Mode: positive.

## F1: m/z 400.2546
87.0441|100.0[C4H7O2+] 89.0598|74.2[C4H9O2+]
101.0596|36.3[C5H9O2+] 103.0389|29.7[C4H7O3+]
103.0753|6.7[C5H11O2+] 117.0546|8.6[C5H9O3+]
117.0914|5.3[C6H13O2+] 131.0704|13.1[C6H11O3+]
133.0858|52.9[C6H13O3+] 135.0800|8.9[C9H11O+]
140.0686|7.1 161.0810|5.3[C7H13O4+]
177.1122|14.7[C8H17O4+] 205.1069|7.4[C9H17O5+]
239.1503|5.1 327.2021|24.7[C14H31O8+]
355.1948|7.8 383.2282|7.3[C17H35O9+]
Annotation?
C17H38NO9+; most likely C17H34O9 as [M+NH4]+. No structure assigned. Estimated probability 0.93. RT 295 s.
Candidates for C17H34O9 [M+NH4]+, with the chance of each: COCCOCCOCCOCCOCCOCCOCCC(=O)OC (0.16); CCOC(=O)CCOCCOCCOCCOCCOCCOCCO (0.12); something else (0.72)

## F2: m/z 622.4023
87.0441|26.2[C4H7O2+] 89.0599|100.0[C4H9O2+]
131.0707|6.5[C6H11O3+] 133.0860|91.1[C6H13O3+]
177.1113|25.4[C8H17O4+] 221.1378|8.9[C10H21O5+]
274.2973|6.6
Identity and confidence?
C27H60NO14+; most likely C27H56O14 as [M+NH4]+. No structure assigned. Likely class: Organooxygen compounds. Estimated probability 0.95. RT 299 s.
Candidates for C27H56O14 [M+NH4]+, with the chance of each: COCCOCCOCCOCCOCCOCCOCCOCCOCCOCCOCCOCCOCCO (0.30); CC(O)COCCOCCOCCOCCOCCOCCOCCOCCOCCOCCOCCOCCO (in silico) (0.04); something else (0.66)

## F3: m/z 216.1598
93.0699|5.6[C7H9+] 95.0854|8.0[C7H11+]
109.1012|100.0[C8H13+] 119.0855|10.7[C9H11+]
137.0959|13.2[C9H13O+] 154.1226|46.1[C9H16NO+]
155.1067|28.5[C9H15O2+] 157.0261|5.2
172.1331|50.2[C9H18NO2+] 173.1172|82.6[C9H17O3+]
198.1488|7.9[C11H20NO2+] 199.1328|98.8[C11H19O3+]
216.1610|6.3[precursor]
Annotation?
C11H22NO3+; most likely C11H21NO3 as [M+H]+. No structure assigned. Estimated probability 0.89. RT 332 s.

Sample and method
Instrument: Q Exactive
Run type: blank
Method: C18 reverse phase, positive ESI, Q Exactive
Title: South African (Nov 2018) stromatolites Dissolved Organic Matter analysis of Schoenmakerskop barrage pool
